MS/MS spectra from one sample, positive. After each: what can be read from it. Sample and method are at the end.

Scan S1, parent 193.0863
strong (>30%): 105.070 [C8H9+ (C3H4O3 lost)] 133.065 [C9H9O+ (C2H4O2 lost)] 135.044 [C8H7O2+ (C3H6O lost)] 161.060 [C10H9O2+ (CH4O lost)]
medium (5-30%): 115.054 [C9H7+ (C2H6O3 lost)] 134.068 162.063 193.086 [precursor]
weak (<5%): 79.055 [C6H7+] 103.054 [C8H7+ (C3H6O3 lost)] 106.073 107.049 143.061
Interpretation: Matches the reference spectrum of Sinapyl alcohol. Formula C11H14O4, ion [M+H-H2O]+, structure COc1cc(C=CCO)cc(OC)c1O. Class: Benzenoids / Phenols. It comes off at 258 s.

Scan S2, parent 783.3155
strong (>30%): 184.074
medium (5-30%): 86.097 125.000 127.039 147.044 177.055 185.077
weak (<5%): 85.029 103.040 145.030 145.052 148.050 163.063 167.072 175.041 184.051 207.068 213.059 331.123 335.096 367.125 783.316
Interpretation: No annotation. It comes off at 232 s.

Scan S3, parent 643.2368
strong (>30%): 167.071 [C9H11O3+] 181.050 [C9H9O4+] 191.070 [C11H11O3+]
medium (5-30%): 107.050 131.050 [C9H7O+] 145.030 147.044 161.060 [C10H9O2+] 163.077 168.076 173.062 177.055 182.054 192.077 207.068 219.105 225.077 [C11H13O5+] 233.081 [C13H13O4+] 235.100 263.091 [C14H15O5+] 385.129 [C21H21O7+] 417.153 [C22H25O8+]
Interpretation: Tentative: HDPP-syringaresinol (C33H38O13, [M+H]+), COc1cc(C(=O)C(CO)Oc2c(OC)cc(C3OCC4C(c5cc(OC)c(O)c(OC)c5)OCC34)cc2OC)cc(OC)c1O, or a close isomer. It comes off at 224 s.

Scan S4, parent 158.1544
strong (>30%): 102.091 [C5H12NO+ (C4H8 lost)] 158.154 [precursor]
weak (<5%): 97.008 103.095 106.992 113.964 116.107 125.003 128.951 131.975 135.946 146.962
Interpretation: Likely formula C9H19NO ([M+H]+, ion C9H20NO+). Estimated probability 0.97. It comes off at 239 s.

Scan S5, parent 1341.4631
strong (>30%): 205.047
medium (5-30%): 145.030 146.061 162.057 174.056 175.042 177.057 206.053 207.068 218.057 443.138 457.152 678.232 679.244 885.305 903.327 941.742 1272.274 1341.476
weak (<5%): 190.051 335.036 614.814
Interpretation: Unknown. It comes off at 238 s.

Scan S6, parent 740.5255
strong (>30%): 81.070 [C6H9+] 95.086 [C7H11+] 599.504 [C39H67O4+] 600.506
medium (5-30%): 79.055 [C6H7+] 83.086 [C6H11+] 91.055 [C7H7+] 93.071 [C7H9+] 107.087 [C8H11+] 109.101 [C8H13+] 121.103 123.118 147.044 [C9H7O2+] 177.057 [C13H7N+•] 306.279 [C20H36NO+] 307.286 337.280 551.511 601.523 [C39H69O4+]
weak (<5%): 97.102 [C7H13+] 161.134 447.356
Interpretation: Level 3: PE 36:4 | C41H74NO8P | [M+H]+. It comes off at 239 s.

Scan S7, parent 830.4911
strong (>30%): 85.029 [C4H5O2+] 109.101 [C8H13+] 127.039 [C6H7O3+] 127.112 [C8H15O+] 141.018 [C6H5O4+] 145.050 [C6H9O4+] 185.133 [C14H17+] 421.347 [C30H45O+] 439.358 [C30H47O2+] 440.361 457.368 [C30H49O3+]
medium (5-30%): 97.029 [C5H5O2+] 159.031 [C9H5NO2+•] 159.117 [C12H15+] 161.133 [C12H17+] 163.060 [C6H11O5+] 173.133 [C13H17+] 187.148 [C14H19+] 191.143 [C13H19O+] 201.164 [C15H21+] 205.048 422.350
Interpretation: Ion formula C42H72NO15+; adduct and structure open. Likely class: Steroids and steroid derivatives. Estimated probability 0.93. It comes off at 236 s.

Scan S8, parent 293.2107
strong (>30%): 81.070 [C6H9+] 93.070 [C7H9+] 95.086 [C7H11+] 105.070 [C8H9+] 107.086 [C8H11+] 133.101 [C10H13+] 151.112 [C10H15O+] 275.200 [C18H27O2+ (H2O lost)] 277.216 293.215 [precursor]
medium (5-30%): 79.055 [C6H7+] 83.086 [C6H11+] 91.055 [C7H7+] 97.102 109.102 111.082 119.087 121.102 135.119 147.119 175.150 276.208 [C18H28O2+•]
Interpretation: Ion formula C18H29O3+; adduct and structure open. Likely class: Fatty Acyls. Estimated probability 1.00. It comes off at 243 s.

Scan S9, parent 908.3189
strong (>30%): 177.055 [C10H9O3+]
medium (5-30%): 109.029 [C6H5O2+] 127.039 [C6H7O3+] 145.029 [C9H5O2+] 169.050 [C8H9O4+] 178.058 345.097 [C18H17O7+]
weak (<5%): 81.034 147.046 177.034 229.074 285.080 303.085 [C16H15O6+] 346.107 557.176
Interpretation: Likely formula C42H50O21 ([M+NH4]+, ion C42H54NO21+). Likely class: Carboxylic acids and derivatives. Estimated probability 0.91. It comes off at 249 s.

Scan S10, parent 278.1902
strong (>30%): 91.054 [C7H7+] 233.133 [C18H17+ (C2H7N lost)] 278.190 [precursor]
medium (5-30%): 84.081 [C5H10N+] 105.070 [C8H9+] 117.070 [C9H9+] 155.085 [C12H11+] 191.086 [C15H11+ (C5H13N lost)] 205.102 [C16H13+ (C4H11N lost)] 218.109 [C17H14+•] 234.136
weak (<5%): 81.071 [C6H9+] 92.059 95.086 [C7H11+] 106.074 118.074 129.072 149.024 178.080 179.088 192.093 206.107
Interpretation: Ion formula C20H24N+; adduct and structure open. Likely class: Dibenzocycloheptenes. Estimated probability 1.00. It comes off at 234 s.

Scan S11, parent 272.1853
strong (>30%): 195.138 [C12H19O2+ (C2H7NO2 lost)] 255.159 [C14H23O4+ (NH3 lost)]
medium (5-30%): 109.101 [C8H13+] 139.075 [C8H11O2+] 149.133 [C11H17+] 196.141 233.153 256.163
weak (<5%): 95.086 137.098 151.149 [C11H19+] 167.143 175.150 191.144 193.161 232.928 255.134
Interpretation: Likely formula C14H22O4 ([M+NH4]+, ion C14H26NO4+). Estimated probability 0.99. It comes off at 251 s.
Structure candidates for C14H22O4 [M+NH4]+, most likely first: 0.17 CCC1(C(C)C)OC(=O)C(=C(C)OC(C)=O)C1C; 0.06 CC(C)(C)CC(C)(C)C1=CC(=O)OC1CC(=O)O; 0.05 CCC1(CC)OC(=O)C(=C(C)OC(C)=O)C1(C)C; 0.72 other

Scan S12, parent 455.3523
strong (>30%): 97.101 [C7H13+] 107.086 [C8H11+] 109.101 [C8H13+] 121.101 [C9H13+] 125.096 [C8H13O+] 135.117 [C10H15+] 143.107 [C8H15O2+] 147.117 [C11H15+] 159.117 [C12H15+] 161.133 [C12H17+] 173.133 [C13H17+] 185.133 [C14H17+] 187.148 [C14H19+] 191.143 [C13H19O+] 201.164 [C15H21+] 437.342 [C30H45O2+ (H2O lost)] 438.345 455.352 [precursor]
medium (5-30%): 95.086 [C7H11+] 119.086 [C9H11+] 145.101 [C11H13+] 175.148 [C13H19+]
Interpretation: Ion formula C30H47O3+; adduct and structure open. Estimated probability 1.00. It comes off at 229 s.

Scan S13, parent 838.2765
strong (>30%): 177.055 [C10H9O3+]
medium (5-30%): 109.028 [C6H5O2+] 127.039 [C6H7O3+] 145.028 [C9H5O2+] 178.058 303.086 [C16H15O6+] 515.155 [C26H27O11+]
weak (<5%): 304.089
Interpretation: Smiglaside C (Not validated), COc1cc(C=CC(=O)OCC2OC(CO)(OC3OC(COC(C)=O)C(OC(C)=O)C(O)C3OC(C)=O)C(OC(=O)C=Cc3ccc(O)c(OC)c3)C2O)ccc1O or a close isomer (C38H44O20, [M+NH4]+). Likely class: Carboxylic acids and derivatives. Estimated probability 0.98. It comes off at 223 s.
Structure candidates for C38H44O20 [M+NH4]+, most likely first: 0.35 Smiglaside C (Not validated), COc1cc(C=CC(=O)OCC2OC(CO)(OC3OC(COC(C)=O)C(OC(C)=O)C(O)C3OC(C)=O)C(OC(=O)C=Cc3ccc(O)c(OC)c3)C2O)ccc1O; 0.03 COc1cc(C=CC(=O)OCC2OC(COC(C)=O)(OC3OC(COC(C)=O)C(O)C(O)C3O)C(OC(=O)C=Cc3ccc(O)c(OC)c3)C2OC(C)=O)ccc1O; 0.62 other

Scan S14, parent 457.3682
strong (>30%): 95.086 [C7H11+] 107.086 [C8H11+] 109.101 [C8H13+] 121.101 [C9H13+] 127.112 [C8H15O+] 135.117 [C10H15+] 145.102 [C11H13+] 147.117 [C11H15+] 159.117 [C12H15+] 161.133 [C12H17+] 173.133 [C13H17+] 175.149 [C13H19+] 179.143 [C12H19O+] 185.133 [C14H17+] 187.148 [C14H19+] 191.143 [C13H19O+] 201.164 [C15H21+] 421.347 [C30H45O+ (2 H2O lost)] 439.357 [C30H47O2+ (H2O lost)] 457.368 [precursor]
medium (5-30%): 119.086 [C9H11+] 440.360
Interpretation: Ion formula C30H49O3+; adduct and structure open. Estimated probability 1.00. It comes off at 235 s.

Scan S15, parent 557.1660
strong (>30%): 177.055 [C10H9O3+]
medium (5-30%): 145.028 [C9H5O2+] 169.050 [C8H9O4+] 178.058
weak (<5%): 109.028 117.033 146.032 285.075 303.086
Interpretation: Ion formula C28H29O12+; adduct and structure open. Likely class: Cinnamic acids and derivatives. Estimated probability 0.91. It comes off at 248 s.

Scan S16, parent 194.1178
strong (>30%): 135.044 [C8H7O2+ (C3H9N lost)] 178.050 194.118 [precursor]
medium (5-30%): 79.054 [C6H7+] 93.070 [C7H9+] 105.070 [C8H9+ (C3H7NO2 lost)] 107.049 [C7H7O+ (C4H9NO lost)] 107.086 [C8H11+ (C3H5NO2 lost)] 113.964 131.974 133.065 [C9H9O+ (C2H7NO lost)] 135.117 [C10H15+ (CHNO2 lost)] 145.029 150.055 [C8H8NO2+ (C3H8 lost)] 161.060 177.055 177.128
weak (<5%): 81.070 [C6H9+] 121.065 [C8H9O+ (C3H7NO lost)] 136.048 149.133 162.063
Interpretation: Ion formula C11H16NO2+; adduct and structure open. Estimated probability 0.97. It comes off at 235 s.

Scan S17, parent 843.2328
strong (>30%): 343.079 [C16H16NaO7+] 843.232 [precursor]
medium (5-30%): 147.044 [C9H7O2+] 177.055 [C10H9O3+] 329.084 [C12H18NaO9+] 344.082 537.137 538.140
weak (<5%): 109.029 [C6H5O2+] 127.039 [C6H7O3+] 145.029 [C9H5O2+] 149.021 [C6H6NaO3+] 155.081 162.055 167.070 178.058 199.036 207.065 330.088 539.144 555.148 556.146
Interpretation: Smiglaside C (Not validated), COc1cc(C=CC(=O)OCC2OC(CO)(OC3OC(COC(C)=O)C(OC(C)=O)C(O)C3OC(C)=O)C(OC(=O)C=Cc3ccc(O)c(OC)c3)C2O)ccc1O or a close isomer (C38H44O20, [M+Na]+). Likely class: Carboxylic acids and derivatives. Estimated probability 0.93. It comes off at 223 s.
Structure candidates for C38H44O20 [M+Na]+, most likely first: 0.42 Smiglaside C (Not validated), COc1cc(C=CC(=O)OCC2OC(CO)(OC3OC(COC(C)=O)C(OC(C)=O)C(O)C3OC(C)=O)C(OC(=O)C=Cc3ccc(O)c(OC)c3)C2O)ccc1O; 0.04 COc1cc(C=CC(=O)OCC2OC(COC(C)=O)(OC3OC(COC(C)=O)C(O)C(O)C3OC(C)=O)C(OC(=O)C=Cc3ccc(O)c(OC)c3)C2O)ccc1O; 0.54 other

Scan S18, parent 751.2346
strong (>30%): 147.044 [C9H7O2+] 177.055 [C10H9O3+] 751.236 [precursor]
medium (5-30%): 140.070 146.062 148.049 167.072 181.052 207.067 208.098 214.087 423.147 569.179 587.200
weak (<5%): 91.055 [C7H7+] 145.030 189.055 [C11H9O3+] 191.073 383.152 447.351 453.746 634.029
Interpretation: Likely formula C40H40O13 ([M+Na]+, ion C40H40NaO13+). Another ion of the same compound would help confirm this. Estimated probability 0.92. It comes off at 245 s.

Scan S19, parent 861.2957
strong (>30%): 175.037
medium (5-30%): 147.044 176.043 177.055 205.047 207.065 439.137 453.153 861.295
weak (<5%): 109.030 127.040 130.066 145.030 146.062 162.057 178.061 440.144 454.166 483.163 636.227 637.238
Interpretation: No confident match or formula. It comes off at 223 s.

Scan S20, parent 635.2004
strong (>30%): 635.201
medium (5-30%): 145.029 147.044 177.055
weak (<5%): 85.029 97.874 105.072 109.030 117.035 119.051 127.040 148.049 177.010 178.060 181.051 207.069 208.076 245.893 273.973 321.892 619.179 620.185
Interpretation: Unassigned. It comes off at 241 s.

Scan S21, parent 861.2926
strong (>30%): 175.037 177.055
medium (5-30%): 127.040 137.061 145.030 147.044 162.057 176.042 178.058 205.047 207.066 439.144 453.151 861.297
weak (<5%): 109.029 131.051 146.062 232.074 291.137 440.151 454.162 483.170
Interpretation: Unassigned. It comes off at 229 s.

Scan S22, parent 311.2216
strong (>30%): 93.070 [C7H9+] 95.086 [C7H11+] 99.081 [C6H11O+] 109.101 [C8H13+] 119.086 [C9H11+] 137.096 [C9H13O+] 139.112 [C9H15O+] 141.127 [C9H17O+] 151.112 [C10H15O+] 155.107 [C9H15O2+] 275.200 [C18H27O2+ (2 H2O lost)] 277.216 293.211 [C18H29O3+ (H2O lost)] 295.226
medium (5-30%): 81.070 [C6H9+] 107.086 [C8H11+] 133.101 [C10H13+] 163.112 [C11H15O+] 173.120 177.130 294.215 311.221 [precursor]
Interpretation: Ion formula C18H31O4+; adduct and structure open. Estimated probability 1.00. It comes off at 250 s.

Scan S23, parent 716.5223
strong (>30%): 95.086 [C7H11+] 575.504 [C37H67O4+] 576.508
medium (5-30%): 81.070 [C6H9+] 83.086 [C6H11+] 85.102 [C6H13+] 109.102 [C8H13+] 123.118 177.057 [C13H7N+•] 577.521 [C37H69O4+]
weak (<5%): 79.055 93.071 96.090 97.102 107.086 119.087 121.102 133.103 135.118 147.046 263.240 306.282
Interpretation: PE 34:2, C39H74NO8P, [M+H]+; phosphatidylethanolamine by its class-specific fragments. It comes off at 246 s.

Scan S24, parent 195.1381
strong (>30%): 79.054 [C6H7+] 81.034 [C5H5O+] 81.070 [C6H9+] 91.054 [C7H7+] 93.070 [C7H9+] 95.086 [C7H11+] 107.086 [C8H11+ (C4H8O2 lost)] 113.964 133.101 [C10H13+ (C2H6O2 lost)] 135.044 135.117 [C10H15+ (C2H4O2 lost)] 149.133 [C11H17+ (CH2O2 lost)] 150.055 159.117 [C12H15+ (2 H2O lost)] 178.050 195.138 [precursor]
medium (5-30%): 83.049 [C5H7O+] 97.065 [C6H9O+ (C6H10O lost)] 117.070 [C9H9+ (C3H10O2 lost)] 121.101 [C9H13+ (C3H6O2 lost)] 131.086 [C10H11+ (C2H8O2 lost)] 177.128 [C12H17O+ (H2O lost)]
Interpretation: Ion formula C12H19O2+; adduct and structure open. Estimated probability 1.00. It comes off at 245 s.

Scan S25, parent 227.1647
strong (>30%): 81.070 [C6H9+] 93.070 [C7H9+] 95.086 [C7H11+] 135.117 [C10H15+ (C3H8O3 lost)] 159.117 [C12H15+ (CH8O3 lost)] 167.071 170.082
medium (5-30%): 79.054 [C6H7+] 84.961 85.065 [C5H9O+] 90.977 91.054 [C7H7+] 107.086 [C8H11+] 109.101 [C8H13+] 117.070 [C9H9+] 131.086 [C10H11+ (C3H12O3 lost)] 133.101 [C10H13+ (C3H10O3 lost)] 149.133 [C11H17+ (C2H6O3 lost)] 162.008 163.943 177.056 177.128 [C12H17O+ (CH6O2 lost)]
Interpretation: Ion formula C13H23O3+; adduct and structure open. Estimated probability 1.00. It comes off at 256 s.

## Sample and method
Organism or sample type: Zea mays with Bacillus subtilis
Mass spectrometer: Q-Exactive
Preparation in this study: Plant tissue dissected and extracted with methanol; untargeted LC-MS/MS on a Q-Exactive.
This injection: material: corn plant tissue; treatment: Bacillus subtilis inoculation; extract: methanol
Project: Corn-Bacillus Interaction V
Keywords: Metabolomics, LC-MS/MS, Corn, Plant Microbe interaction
